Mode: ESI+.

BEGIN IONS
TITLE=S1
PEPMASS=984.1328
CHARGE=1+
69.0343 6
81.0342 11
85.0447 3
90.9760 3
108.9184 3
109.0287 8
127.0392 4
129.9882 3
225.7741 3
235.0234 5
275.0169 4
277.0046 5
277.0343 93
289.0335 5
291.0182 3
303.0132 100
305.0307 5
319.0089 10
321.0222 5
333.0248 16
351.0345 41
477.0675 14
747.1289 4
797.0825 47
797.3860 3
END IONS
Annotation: Ion formula C42H34NO27+; adduct and structure open. Likely class: Tannins. (p = 0.98). tR 260 s.
Peaks:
  69.0343 C4H5O+
  81.0342 C5H5O+
  109.0287 C6H5O2+
  235.0234 C11H7O6+
  277.0046 C5H9O13+
  277.0343 C13H9O7+
  305.0307 C14H9O8+
  333.0248 C15H9O9+
  351.0345 C15H11O10+
  477.0675 C21H17O13+
  797.0825 C35H25O22+
Ranked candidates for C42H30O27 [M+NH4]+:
  COC(=O)C(=O)CC1C(=O)OC2C3COC(=O)c4cc(O)c(O)c(O)c4-c4c(cc(O)c(O)c4O)C(=O)OC2C(OC(=O)c2cc(O)c(O)c4c2C1C(=O)O4)C(OC(=O)c1cc(O)c(O)c(O)c1)O3: 0.08
  COC(=O)C1(O)C(=O)C2=C3C(=O)OC(C2O)C(C2OC(=O)c4cc(O)c(O)c(O)c4-c4c(cc(O)c(O)c4O)C(=O)OCC2OC(=O)c2cc(O)c(O)c(O)c2)OC(=O)c2cc(O)c(O)c(O)c2C31: 0.04
  none of these: 0.88

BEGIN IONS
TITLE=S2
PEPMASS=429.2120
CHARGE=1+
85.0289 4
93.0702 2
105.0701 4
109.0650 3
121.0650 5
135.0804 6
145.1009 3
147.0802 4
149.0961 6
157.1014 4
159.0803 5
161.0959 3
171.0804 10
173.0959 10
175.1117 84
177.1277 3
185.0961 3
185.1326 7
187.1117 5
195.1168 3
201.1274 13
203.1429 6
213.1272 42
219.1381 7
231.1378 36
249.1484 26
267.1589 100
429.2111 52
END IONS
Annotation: Likely formula C21H32O9 ([M+H]+, ion C21H33O9+). Likely class: Prenol lipids. (p = 0.97). tR 251 s.
Peaks:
  85.0289 C4H5O2+
  121.0650 C8H9O+
  135.0804 C9H11O+
  147.0802 C10H11O+
  149.0961 C10H13O+
  157.1014 C12H13+
  159.0803 C11H11O+
  171.0804 C12H11O+
  173.0959 C12H13O+
  175.1117 C12H15O+
  185.1326 C14H17+
  187.1117 C13H15O+
  201.1274 C14H17O+
  203.1429 C14H19O+
  213.1272 C15H17O+
  219.1381 C14H19O2+
  231.1378 C15H19O2+
  249.1484 C15H21O3+
  267.1589 C15H23O4+
  429.2111 C21H33O9+ (precursor)

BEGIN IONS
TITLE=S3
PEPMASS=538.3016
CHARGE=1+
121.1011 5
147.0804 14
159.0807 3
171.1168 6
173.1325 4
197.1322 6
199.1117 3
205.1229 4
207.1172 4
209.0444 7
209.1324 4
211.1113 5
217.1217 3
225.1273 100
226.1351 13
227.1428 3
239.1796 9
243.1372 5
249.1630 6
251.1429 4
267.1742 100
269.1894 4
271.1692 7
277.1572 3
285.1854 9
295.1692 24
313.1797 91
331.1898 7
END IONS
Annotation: Likely formula C28H40O9 ([M+NH4]+, ion C28H44NO9+). (p = 0.99). tR 284 s.
Peaks:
  121.1011 C9H13+
  147.0804 C10H11O+
  171.1168 C13H15+
  197.1322 C15H17+
  205.1229 C13H17O2+
  209.0444 C10H9O5+
  211.1113 C15H15O+
  225.1273 C16H17O+
  226.1351 C16H18O+•
  239.1796 C18H23+
  267.1742 C19H23O+
  269.1894 C19H25O+
  271.1692 C18H23O2+
  285.1854 C19H25O2+
  295.1692 C20H23O2+
  313.1797 C20H25O3+
  331.1898 C20H27O4+

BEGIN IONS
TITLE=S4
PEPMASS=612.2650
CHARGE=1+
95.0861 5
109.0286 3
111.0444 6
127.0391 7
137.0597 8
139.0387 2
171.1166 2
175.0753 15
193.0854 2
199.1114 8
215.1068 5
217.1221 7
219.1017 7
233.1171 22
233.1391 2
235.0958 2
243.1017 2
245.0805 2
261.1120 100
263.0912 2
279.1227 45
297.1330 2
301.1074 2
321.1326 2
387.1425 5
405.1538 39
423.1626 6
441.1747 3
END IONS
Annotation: Likely formula C29H38O13 ([M+NH4]+, ion C29H42NO13+). (p = 0.93). tR 279 s.
Peaks:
  95.0861 C7H11+
  111.0444 C6H7O2+
  137.0597 C8H9O2+
  175.0753 C11H11O2+
  199.1114 C14H15O+
  215.1068 C14H15O2+
  217.1221 C14H17O2+
  219.1017 C13H15O3+
  233.1171 C14H17O3+
  261.1120 C15H17O4+
  279.1227 C15H19O5+
  405.1538 C21H25O8+

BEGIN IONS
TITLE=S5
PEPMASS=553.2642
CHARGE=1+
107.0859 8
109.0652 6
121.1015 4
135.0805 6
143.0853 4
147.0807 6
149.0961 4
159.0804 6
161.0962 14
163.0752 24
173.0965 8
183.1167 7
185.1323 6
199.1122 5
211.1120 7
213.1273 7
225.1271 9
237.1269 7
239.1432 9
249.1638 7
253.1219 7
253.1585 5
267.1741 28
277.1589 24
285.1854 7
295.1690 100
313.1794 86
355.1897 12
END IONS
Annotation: Likely formula C28H40O11 ([M+H]+, ion C28H41O11+). Likely class: Prenol lipids. (p = 0.96). tR 278 s.
Peaks:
  107.0859 C8H11+
  109.0652 C7H9O+
  121.1015 C9H13+
  135.0805 C9H11O+
  143.0853 C11H11+
  147.0807 C10H11O+
  149.0961 C10H13O+
  159.0804 C11H11O+
  161.0962 C11H13O+
  163.0752 C10H11O2+
  173.0965 C12H13O+
  183.1167 C14H15+
  185.1323 C14H17+
  199.1122 C14H15O+
  211.1120 C15H15O+
  213.1273 C15H17O+
  225.1271 C16H17O+
  237.1269 C17H17O+
  239.1432 C17H19O+
  249.1638 C19H21+
  253.1219 C17H17O2+
  253.1585 C18H21O+
  267.1741 C19H23O+
  277.1589 C20H21O+
  285.1854 C19H25O2+
  295.1690 C20H23O2+
  313.1794 C20H25O3+
  355.1897 C22H27O4+
Ranked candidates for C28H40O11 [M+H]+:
  C=C1C(O)CC(OC(C)=O)C2(C)C(OC(C)=O)C(OC(C)=O)C3=C(C)C(O)CC3(C(C)(C)O)C(OC(C)=O)C12: 0.15
  none of these: 0.85

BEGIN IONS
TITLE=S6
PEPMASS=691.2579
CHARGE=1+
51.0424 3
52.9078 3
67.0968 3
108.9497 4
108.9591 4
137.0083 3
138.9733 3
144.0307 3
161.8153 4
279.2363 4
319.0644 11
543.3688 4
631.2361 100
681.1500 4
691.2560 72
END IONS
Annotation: Ion formula C32H44NaO15+; adduct and structure open. (p = 0.91). tR 283 s.
Peaks:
  319.0644 C10H16NaO10+
  631.2361 C30H40NaO13+ (C2H4O2 lost)
  691.2560 C32H44NaO15+ (precursor)

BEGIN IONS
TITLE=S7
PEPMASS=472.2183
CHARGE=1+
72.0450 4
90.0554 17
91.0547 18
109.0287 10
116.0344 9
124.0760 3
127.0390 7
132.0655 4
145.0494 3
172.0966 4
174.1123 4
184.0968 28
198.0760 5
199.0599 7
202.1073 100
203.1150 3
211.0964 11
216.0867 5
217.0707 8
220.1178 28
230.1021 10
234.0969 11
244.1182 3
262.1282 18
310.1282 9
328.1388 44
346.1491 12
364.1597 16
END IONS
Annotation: Ion formula C22H34NO10+; adduct and structure open. (p = 0.99). tR 280 s.
Peaks:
  72.0450 C3H6NO+
  90.0554 C3H8NO2+
  91.0547 C7H7+
  109.0287 C6H5O2+
  116.0344 C4H6NO3+
  132.0655 C5H10NO3+
  172.0966 C8H14NO3+
  174.1123 C8H16NO3+
  184.0968 C9H14NO3+
  198.0760 C9H12NO4+
  199.0599 C9H11O5+
  202.1073 C9H16NO4+
  211.0964 C11H15O4+
  216.0867 C9H14NO5+
  217.0707 C9H13O6+
  220.1178 C9H18NO5+
  230.1021 C10H16NO5+
  234.0969 C9H16NO6+
  262.1282 C11H20NO6+
  310.1282 C15H20NO6+
  328.1388 C15H22NO7+
  346.1491 C15H24NO8+
  364.1597 C15H26NO9+

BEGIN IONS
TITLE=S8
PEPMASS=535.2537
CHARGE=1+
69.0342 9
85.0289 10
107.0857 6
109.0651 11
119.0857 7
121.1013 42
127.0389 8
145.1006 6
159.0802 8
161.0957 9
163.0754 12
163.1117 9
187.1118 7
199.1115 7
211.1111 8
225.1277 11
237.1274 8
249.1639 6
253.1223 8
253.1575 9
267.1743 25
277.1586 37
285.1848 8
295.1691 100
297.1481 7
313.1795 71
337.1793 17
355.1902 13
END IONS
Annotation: Ion formula C28H39O10+; adduct and structure open. (p = 1.00). tR 278 s.
Peaks:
  69.0342 C4H5O+
  85.0289 C4H5O2+
  107.0857 C8H11+
  109.0651 C7H9O+
  119.0857 C9H11+
  121.1013 C9H13+
  145.1006 C11H13+
  159.0802 C11H11O+
  161.0957 C11H13O+
  163.0754 C10H11O2+
  163.1117 C11H15O+
  187.1118 C13H15O+
  199.1115 C14H15O+
  225.1277 C16H17O+
  237.1274 C17H17O+
  249.1639 C19H21+
  253.1223 C17H17O2+
  267.1743 C19H23O+
  277.1586 C20H21O+
  285.1848 C19H25O2+
  295.1691 C20H23O2+
  297.1481 C19H21O3+
  313.1795 C20H25O3+
  337.1793 C22H25O3+
  355.1902 C22H27O4+

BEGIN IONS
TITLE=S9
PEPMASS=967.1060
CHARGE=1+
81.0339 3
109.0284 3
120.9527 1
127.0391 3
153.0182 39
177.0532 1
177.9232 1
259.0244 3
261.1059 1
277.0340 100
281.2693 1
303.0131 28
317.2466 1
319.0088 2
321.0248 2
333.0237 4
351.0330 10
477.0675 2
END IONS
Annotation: Ion formula C42H31O27+; adduct and structure open. Likely class: Tannins. (p = 0.95). tR 273 s.
Peaks:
  153.0182 C7H5O4+
  277.0340 C13H9O7+

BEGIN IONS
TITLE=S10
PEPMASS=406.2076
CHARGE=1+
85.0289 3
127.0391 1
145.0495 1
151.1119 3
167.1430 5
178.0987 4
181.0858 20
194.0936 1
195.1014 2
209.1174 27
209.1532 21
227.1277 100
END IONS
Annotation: Likely formula C18H28O9 ([M+NH4]+, ion C18H32NO9+). Likely class: Fatty Acyls. (p = 0.98). tR 270 s.
Peaks:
  167.1430 C11H19O+
  181.0858 C10H13O3+
  209.1174 C12H17O3+
  209.1532 C13H21O2+
  227.1277 C12H19O4+
Ranked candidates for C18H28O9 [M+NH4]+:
  COc1cc(CCCOC2OC(CO)C(O)C(O)C2O)cc(OC)c1OC: 0.50
  none of these: 0.50

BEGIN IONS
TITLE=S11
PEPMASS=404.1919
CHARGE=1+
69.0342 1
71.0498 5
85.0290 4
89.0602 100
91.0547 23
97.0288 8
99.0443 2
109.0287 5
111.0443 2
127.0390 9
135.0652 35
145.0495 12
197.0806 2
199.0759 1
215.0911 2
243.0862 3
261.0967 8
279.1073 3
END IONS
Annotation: Likely formula C18H26O9 ([M+NH4]+, ion C18H30NO9+). (p = 0.99). tR 274 s.
Peaks:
  71.0498 C4H7O+
  85.0290 C4H5O2+
  89.0602 C4H9O2+
  91.0547 C7H7+
  97.0288 C5H5O2+
  109.0287 C6H5O2+
  135.0652 C5H11O4+
  145.0495 C6H9O4+
  261.0967 C11H17O7+

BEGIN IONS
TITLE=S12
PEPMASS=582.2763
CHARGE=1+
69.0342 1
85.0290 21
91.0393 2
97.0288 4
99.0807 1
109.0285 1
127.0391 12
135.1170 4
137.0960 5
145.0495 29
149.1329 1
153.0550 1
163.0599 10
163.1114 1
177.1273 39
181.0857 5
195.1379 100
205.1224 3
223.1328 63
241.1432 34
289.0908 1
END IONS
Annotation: Likely formula C25H40O14 ([M+NH4]+, ion C25H44NO14+). (p = 0.99). tR 262 s.
Peaks:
  85.0290 C4H5O2+
  97.0288 C5H5O2+
  135.1170 C10H15+
  137.0960 C9H13O+
  145.0495 C6H9O4+
  163.0599 C6H11O5+
  177.1273 C12H17O+
  181.0857 C10H13O3+
  195.1379 C12H19O2+
  223.1328 C13H19O3+
  241.1432 C13H21O4+

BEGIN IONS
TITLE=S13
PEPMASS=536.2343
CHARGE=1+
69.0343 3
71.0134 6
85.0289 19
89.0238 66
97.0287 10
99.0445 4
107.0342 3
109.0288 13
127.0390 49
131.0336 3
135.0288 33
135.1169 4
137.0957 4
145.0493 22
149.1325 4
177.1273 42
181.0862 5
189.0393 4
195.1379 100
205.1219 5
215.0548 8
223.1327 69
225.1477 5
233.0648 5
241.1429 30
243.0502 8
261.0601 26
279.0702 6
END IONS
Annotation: Tentative composition C23H38NO13+. (p = 0.84). tR 274 s.
Peaks:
  71.0134 C3H3O2+
  85.0289 C4H5O2+
  89.0238 C3H5O3+
  97.0287 C5H5O2+
  109.0288 C6H5O2+
  135.0288 C4H7O5+
  135.1169 C10H15+
  137.0957 C9H13O+
  145.0493 C6H9O4+
  149.1325 C11H17+
  177.1273 C12H17O+
  181.0862 C10H13O3+
  195.1379 C12H19O2+
  205.1219 C13H17O2+
  215.0548 C9H11O6+
  223.1327 C13H19O3+
  241.1429 C13H21O4+
  243.0502 C10H11O7+
  261.0601 C10H13O8+

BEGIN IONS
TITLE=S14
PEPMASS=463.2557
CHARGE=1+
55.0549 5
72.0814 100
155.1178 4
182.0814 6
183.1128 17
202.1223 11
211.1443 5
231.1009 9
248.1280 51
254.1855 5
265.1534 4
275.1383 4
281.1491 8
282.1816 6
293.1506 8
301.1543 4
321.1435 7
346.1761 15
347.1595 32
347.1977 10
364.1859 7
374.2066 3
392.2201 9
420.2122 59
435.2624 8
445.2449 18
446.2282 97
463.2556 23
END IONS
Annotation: Likely formula C23H34N4O6 ([M+H]+, ion C23H35N4O6+). (p = 0.85). tR 254 s.
Peaks:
  55.0549 C4H7+
  72.0814 C4H10N+
  155.1178 C8H15N2O+
  182.0814 C9H12NO3+
  183.1128 C9H15N2O2+
  202.1223 C13H16NO+
  211.1443 C11H19N2O2+
  248.1280 C14H18NO3+
  281.1491 C14H21N2O4+
  282.1816 C14H24N3O3+
  293.1506 C15H21N2O4+
  346.1761 C18H24N3O4+
  347.1595 C18H23N2O5+
  347.1977 C19H27N2O4+
  364.1859 C18H26N3O5+ (C5H9NO lost)
  392.2201 C20H30N3O5+ (C3H5NO lost)
  420.2122 C21H30N3O6+ (C2H5N lost)
  435.2624 C22H35N4O5+ (CO lost)
  445.2449 C23H33N4O5+ (H2O lost)
  446.2282 C23H32N3O6+ (NH3 lost)
  463.2556 C23H35N4O6+ (precursor)

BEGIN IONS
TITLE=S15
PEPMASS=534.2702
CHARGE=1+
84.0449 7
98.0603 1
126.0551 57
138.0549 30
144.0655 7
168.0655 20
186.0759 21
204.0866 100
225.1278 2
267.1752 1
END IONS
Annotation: Ion formula C28H40NO9+; adduct and structure open. Likely class: Organooxygen compounds. (p = 0.96). tR 286 s.
Peaks:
  84.0449 C4H6NO+
  126.0551 C6H8NO2+
  138.0549 C7H8NO2+
  144.0655 C6H10NO3+
  168.0655 C8H10NO3+
  186.0759 C8H12NO4+
  204.0866 C8H14NO5+

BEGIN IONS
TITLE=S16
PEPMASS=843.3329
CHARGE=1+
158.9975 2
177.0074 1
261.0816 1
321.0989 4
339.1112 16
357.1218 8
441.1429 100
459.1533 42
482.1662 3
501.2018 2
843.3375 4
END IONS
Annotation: No annotation. tR 267 s.

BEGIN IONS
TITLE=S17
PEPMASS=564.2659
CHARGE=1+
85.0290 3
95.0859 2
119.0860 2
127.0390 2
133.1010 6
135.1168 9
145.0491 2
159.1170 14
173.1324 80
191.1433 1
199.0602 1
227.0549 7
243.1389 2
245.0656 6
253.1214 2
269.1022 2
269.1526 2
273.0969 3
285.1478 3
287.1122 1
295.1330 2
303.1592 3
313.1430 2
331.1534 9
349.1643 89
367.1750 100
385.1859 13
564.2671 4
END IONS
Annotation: Likely formula C25H38O13 ([M+NH4]+, ion C25H42NO13+). (p = 0.92). tR 262 s.
Peaks:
  133.1010 C10H13+
  135.1168 C10H15+
  159.1170 C12H15+
  173.1324 C13H17+
  227.0549 C10H11O6+
  245.0656 C10H13O7+
  367.1750 C19H27O7+
  385.1859 C19H29O8+
  564.2671 C25H42NO13+ (precursor)

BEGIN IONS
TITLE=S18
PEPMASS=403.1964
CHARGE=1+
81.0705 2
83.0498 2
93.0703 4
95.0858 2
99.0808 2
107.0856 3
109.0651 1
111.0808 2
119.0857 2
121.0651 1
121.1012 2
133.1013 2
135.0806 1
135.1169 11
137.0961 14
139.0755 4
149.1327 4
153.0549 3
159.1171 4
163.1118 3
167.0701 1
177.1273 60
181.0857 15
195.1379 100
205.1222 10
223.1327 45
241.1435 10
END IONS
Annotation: Likely formula C19H30O9 ([M+H]+, ion C19H31O9+). Likely class: Fatty Acyls. (p = 0.97). tR 268 s.
Peaks:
  135.1169 C10H15+
  137.0961 C9H13O+
  149.1327 C11H17+
  177.1273 C12H17O+
  181.0857 C10H13O3+
  195.1379 C12H19O2+
  205.1222 C13H17O2+
  223.1327 C13H19O3+
  241.1435 C13H21O4+

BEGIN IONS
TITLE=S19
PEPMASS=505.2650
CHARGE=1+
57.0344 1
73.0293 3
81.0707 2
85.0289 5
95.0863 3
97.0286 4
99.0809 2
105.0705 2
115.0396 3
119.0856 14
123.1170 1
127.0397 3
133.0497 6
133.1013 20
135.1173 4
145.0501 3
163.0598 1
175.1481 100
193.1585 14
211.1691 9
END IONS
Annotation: Ion formula C24H41O11+; adduct and structure open. (p = 0.98). tR 253 s.
Peaks:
  85.0289 C4H5O2+
  97.0286 C5H5O2+
  119.0856 C9H11+
  133.0497 C5H9O4+
  133.1013 C10H13+
  175.1481 C13H19+
  193.1585 C13H21O+
  211.1691 C13H23O2+

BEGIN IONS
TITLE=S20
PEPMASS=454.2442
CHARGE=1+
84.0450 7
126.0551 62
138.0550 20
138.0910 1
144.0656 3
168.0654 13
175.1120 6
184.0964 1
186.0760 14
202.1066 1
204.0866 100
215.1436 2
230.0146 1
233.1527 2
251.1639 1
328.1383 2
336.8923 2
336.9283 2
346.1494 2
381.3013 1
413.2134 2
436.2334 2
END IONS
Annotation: Ion formula C23H36NO8+; adduct and structure open. Likely class: Organooxygen compounds. (p = 0.99). tR 255 s.
Peaks:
  84.0450 C4H6NO+
  126.0551 C6H8NO2+
  138.0550 C7H8NO2+
  168.0654 C8H10NO3+
  175.1120 C12H15O+
  186.0760 C8H12NO4+
  204.0866 C8H14NO5+

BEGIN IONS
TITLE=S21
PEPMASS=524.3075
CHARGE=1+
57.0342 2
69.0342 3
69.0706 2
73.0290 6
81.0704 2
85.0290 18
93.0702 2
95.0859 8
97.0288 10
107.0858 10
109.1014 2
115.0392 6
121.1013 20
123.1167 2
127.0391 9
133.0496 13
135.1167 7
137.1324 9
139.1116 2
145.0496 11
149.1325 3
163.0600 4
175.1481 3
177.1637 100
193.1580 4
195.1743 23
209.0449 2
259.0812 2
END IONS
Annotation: Likely formula C24H42O11 ([M+NH4]+, ion C24H46NO11+). Likely class: Prenol lipids. (p = 0.97). tR 261 s.
Peaks:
  73.0290 C3H5O2+
  85.0290 C4H5O2+
  95.0859 C7H11+
  97.0288 C5H5O2+
  107.0858 C8H11+
  115.0392 C5H7O3+
  121.1013 C9H13+
  133.0496 C5H9O4+
  135.1167 C10H15+
  137.1324 C10H17+
  145.0496 C6H9O4+
  177.1637 C13H21+
  195.1743 C13H23O+

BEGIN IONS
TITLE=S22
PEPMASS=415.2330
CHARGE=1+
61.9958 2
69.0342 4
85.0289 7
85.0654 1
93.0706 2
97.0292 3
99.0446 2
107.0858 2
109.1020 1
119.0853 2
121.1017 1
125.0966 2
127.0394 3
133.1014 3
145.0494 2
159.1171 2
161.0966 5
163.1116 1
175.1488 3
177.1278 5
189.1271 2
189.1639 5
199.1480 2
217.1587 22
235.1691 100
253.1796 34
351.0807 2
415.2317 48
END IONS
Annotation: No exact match. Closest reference: icariside B5, CC1=CC(=O)CC(C)(C)C1(O)CCC(C)OC1OC(CO)C(O)C(O)C1O ([M+H]+ 389.2170), shifted by +26.0157 (+C2H2). That gives C21H34O8 ([M+H]+). Most simply C2H2 more (two carbons and a double bond), position undetermined. The link is tentative. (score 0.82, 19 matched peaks). tR 261 s.
Peaks:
  69.0342 C4H5O+
  85.0289 C4H5O2+
  93.0706 C7H9+
  107.0858 C8H11+
  109.1020 C8H13+
  119.0853 C9H11+
  121.1017 C9H13+
  125.0966 C8H13O+
  133.1014 C10H13+
  145.0494 C6H9O4+
  159.1171 C12H15+
  161.0966 C11H13O+
  163.1116 C11H15O+
  175.1488 C13H19+
  177.1278 C12H17O+
  189.1639 C14H21+
  199.1480 C15H19+
  217.1587 C15H21O+
  235.1691 C15H23O2+
  253.1796 C15H25O3+
  415.2317 C21H35O8+ (precursor)

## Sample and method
Organism or sample type: Euphorbia tirucalli
Instrument: Orbitrap Fusion
Material: leaf
Setting: botanical garden, adult live plants
Study: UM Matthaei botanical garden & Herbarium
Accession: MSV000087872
